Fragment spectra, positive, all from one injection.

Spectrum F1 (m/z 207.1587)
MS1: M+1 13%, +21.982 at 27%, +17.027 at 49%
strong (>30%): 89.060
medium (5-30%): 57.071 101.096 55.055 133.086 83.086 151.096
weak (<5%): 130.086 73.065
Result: The ion is C10H23O4+. Retention 32 s. CE 30.
Fragment ions: 55.055: C4H7+; 57.071: C4H9+; 83.086: C6H11+; 89.060: C4H9O2+; 101.096: C6H13O+; 133.086: C6H13O3+ (loss of C4H10O); 151.096: C6H15O4+ (loss of C4H8)

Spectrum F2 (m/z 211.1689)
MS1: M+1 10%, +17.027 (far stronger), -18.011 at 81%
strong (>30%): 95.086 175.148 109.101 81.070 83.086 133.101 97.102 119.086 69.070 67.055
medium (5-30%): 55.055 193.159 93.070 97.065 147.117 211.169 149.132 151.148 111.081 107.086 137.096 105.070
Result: The ion is C13H23O2+. Retention 33 s. CE 30.
Fragment ions: 55.055: C4H7+; 67.055: C5H7+; 69.070: C5H9+; 81.070: C6H9+; 83.086: C6H11+; 93.070: C7H9+; 95.086: C7H11+; 97.065: C6H9O+; 97.102: C7H13+; 105.070: C8H9+; 107.086: C8H11+; 109.101: C8H13+; 111.081: C7H11O+; 133.101: C10H13+ (loss of C3H10O2); 137.096: C9H13O+ (loss of C4H10O); 147.117: C11H15+ (loss of C2H8O2); 149.132: C11H17+ (loss of C2H6O2); 151.148: C11H19+ (loss of C2H4O2); 175.148: C13H19+ (loss of 2 H2O); 193.159: C13H21O+ (loss of H2O); 211.169: C13H23O2+ (precursor)

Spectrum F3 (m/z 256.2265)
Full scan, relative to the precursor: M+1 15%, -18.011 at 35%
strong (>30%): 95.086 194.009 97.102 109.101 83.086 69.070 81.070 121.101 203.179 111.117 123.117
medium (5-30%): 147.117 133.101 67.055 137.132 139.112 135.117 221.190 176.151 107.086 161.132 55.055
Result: The ion is C15H30NO2+. Retention 33 s. CE 30.
Fragment ions: 55.055: C4H7+; 67.055: C5H7+; 69.070: C5H9+; 81.070: C6H9+; 83.086: C6H11+; 95.086: C7H11+; 97.102: C7H13+; 107.086: C8H11+; 109.101: C8H13+; 111.117: C8H15+; 121.101: C9H13+; 123.117: C9H15+; 133.101: C10H13+; 135.117: C10H15+; 137.132: C10H17+; 139.112: C9H15O+; 161.132: C12H17+ (loss of C3H13NO2); 203.179: C15H23+ (loss of 2 H2O + NH3); 221.190: C15H25O+ (loss of H2O + NH3)

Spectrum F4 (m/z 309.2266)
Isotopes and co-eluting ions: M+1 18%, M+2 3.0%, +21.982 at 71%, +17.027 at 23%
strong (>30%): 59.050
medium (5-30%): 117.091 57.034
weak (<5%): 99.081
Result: Ion C15H33O6+, likely [M+H]+ of C15H32O6; structure open. Likely class: Organooxygen compounds. Retention 34 s. CE 30.
Ranked candidates for C15H32O6 [M+H]+: PPG (5), CC(O)COC(C)COC(C)COC(C)COC(C)CO (28%); CC(O)COCC(C)OC(C)COCC(C)OC(C)CO (8%); CC(O)COC(C)COCC(C)OCC(C)OCC(C)O (4%); OCCCOCCCOCCCOCCCOCCCO (3%); not listed (57%)
Fragment ions: 57.034: C3H5O+; 59.050: C3H7O+; 117.091: C6H13O2+

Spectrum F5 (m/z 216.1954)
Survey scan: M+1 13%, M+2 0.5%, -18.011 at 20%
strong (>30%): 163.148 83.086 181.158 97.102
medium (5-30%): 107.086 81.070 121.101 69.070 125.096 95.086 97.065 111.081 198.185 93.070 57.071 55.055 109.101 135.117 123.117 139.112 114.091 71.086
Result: The ion is C12H26NO2+. Likely class: Fatty Acyls. Retention 34 s. CE 30.
Fragment ions: 55.055: C4H7+; 57.071: C4H9+; 69.070: C5H9+; 71.086: C5H11+; 81.070: C6H9+; 83.086: C6H11+; 93.070: C7H9+; 95.086: C7H11+; 97.065: C6H9O+; 97.102: C7H13+; 107.086: C8H11+; 109.101: C8H13+; 111.081: C7H11O+; 114.091: C6H12NO+; 121.101: C9H13+ (loss of C3H13NO2); 123.117: C9H15+ (loss of C3H11NO2); 135.117: C10H15+ (loss of C2H11NO2); 139.112: C9H15O+ (loss of C3H11NO); 163.148: C12H19+ (loss of 2 H2O + NH3); 181.158: C12H21O+ (loss of H2O + NH3); 198.185: C12H24NO+ (loss of H2O)

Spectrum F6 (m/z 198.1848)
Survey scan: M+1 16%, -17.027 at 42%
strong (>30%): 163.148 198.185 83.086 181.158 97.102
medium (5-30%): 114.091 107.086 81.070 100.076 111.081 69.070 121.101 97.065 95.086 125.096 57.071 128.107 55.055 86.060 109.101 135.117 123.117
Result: The ion is C12H24NO+. Retention 34 s. CE 30.
Fragment ions: 55.055: C4H7+; 57.071: C4H9+; 69.070: C5H9+; 81.070: C6H9+; 83.086: C6H11+; 86.060: C4H8NO+; 95.086: C7H11+; 97.065: C6H9O+; 97.102: C7H13+; 100.076: C5H10NO+ (loss of C7H14); 107.086: C8H11+ (loss of C4H13NO); 109.101: C8H13+ (loss of C4H11NO); 111.081: C7H11O+ (loss of C5H13N); 114.091: C6H12NO+ (loss of C6H12); 121.101: C9H13+ (loss of C3H11NO); 123.117: C9H15+ (loss of C3H9NO); 125.096: C8H13O+ (loss of C4H11N); 128.107: C7H14NO+ (loss of C5H10); 135.117: C10H15+ (loss of C2H9NO); 163.148: C12H19+ (loss of H2O + NH3); 181.158: C12H21O+ (loss of NH3); 198.185: C12H24NO+ (precursor)

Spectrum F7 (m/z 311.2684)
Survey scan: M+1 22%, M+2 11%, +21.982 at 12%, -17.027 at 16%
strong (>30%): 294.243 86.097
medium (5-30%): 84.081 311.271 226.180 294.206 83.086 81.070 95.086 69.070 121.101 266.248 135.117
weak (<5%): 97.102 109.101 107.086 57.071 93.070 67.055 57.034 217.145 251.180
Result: Level 3: related to the [M+H-H2O]+ ion of 3-hydroxylauroyl cadaverine, CCCCCCCCCC(O)CC(=O)NCCCCCN, with +CO (+27.9949 Da). Ion formula C18H35N2O2+. The scaffold is a hypothesis. Retention 35 s. CE 30.
Fragment ions: 57.071: C4H9+; 67.055: C5H7+; 69.070: C5H9+; 81.070: C6H9+; 83.086: C6H11+; 84.081: C5H10N+; 86.097: C5H12N+; 93.070: C7H9+; 95.086: C7H11+; 97.102: C7H13+; 107.086: C8H11+; 109.101: C8H13+; 121.101: C9H13+; 226.180: C13H24NO2+ (loss of C5H11N); 266.248: C17H32NO+ (loss of CH3NO); 294.243: C18H32NO2+ (loss of NH3); 311.271: C18H35N2O2+ (precursor)

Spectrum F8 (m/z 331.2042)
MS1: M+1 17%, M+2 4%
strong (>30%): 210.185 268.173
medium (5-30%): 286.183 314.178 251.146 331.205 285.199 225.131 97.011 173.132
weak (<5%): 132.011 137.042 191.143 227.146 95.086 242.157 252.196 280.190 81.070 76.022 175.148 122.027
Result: The ion is C16H31N2O3S+. Likely class: Carboxylic acids and derivatives. Retention 35 s. CE 30.
Fragment ions: 97.011: C5H5S+; 132.011: C4H6NO2S+; 137.042: C8H9S+; 173.132: C13H17+; 191.143: C13H19O+; 210.185: C13H24NO+; 225.131: C13H21OS+; 251.146: C15H23OS+ (loss of CH8N2O2); 268.173: C15H26NOS+ (loss of CH5NO2); 285.199: C15H29N2OS+ (loss of CH2O2); 286.183: C15H28NO2S+ (loss of CH3NO); 314.178: C16H28NO3S+ (loss of NH3); 331.205: C16H31N2O3S+ (precursor)

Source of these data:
Source: Mus musculus
Mass spectrometer: Thermo Q Exactive HF-X Orbitrap
Treatment: fasting 18 h
Material: Liver
Genotype: hepatic Pptc7 knockout
Method: HILIC positive mode
Extract: acetonitrile/methanol/water 4/4/2
Run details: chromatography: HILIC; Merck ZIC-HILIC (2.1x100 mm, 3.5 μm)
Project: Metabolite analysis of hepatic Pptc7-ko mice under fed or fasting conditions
